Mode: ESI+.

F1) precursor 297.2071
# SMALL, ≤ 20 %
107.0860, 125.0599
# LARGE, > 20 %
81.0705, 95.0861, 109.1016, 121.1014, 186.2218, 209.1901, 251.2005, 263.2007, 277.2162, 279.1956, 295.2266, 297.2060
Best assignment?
Composition C17H29O4+; not identified further. It comes off at 10.6 min.
Annotated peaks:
- 81.0705: C6H9+
- 95.0861: C7H11+
- 107.0860: C8H11+
- 109.1016: C8H13+
- 121.1014: C9H13+
- 125.0599: C7H9O2+
- 209.1901: C14H25O+
- 251.2005: C16H27O2+
- 279.1956: C17H27O3+
- 297.2060: precursor

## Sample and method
Listed for the study as a whole: Synechococcus, environmental samples
Mass spectrometer: Q Exactive HF-X
Preparation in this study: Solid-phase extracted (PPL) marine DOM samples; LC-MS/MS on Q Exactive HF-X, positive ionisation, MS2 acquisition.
Method: positive mode, MS2, Q Exactive HF-X
Data set: DOM Interlab-LCMS 2021 - lab 18
Repository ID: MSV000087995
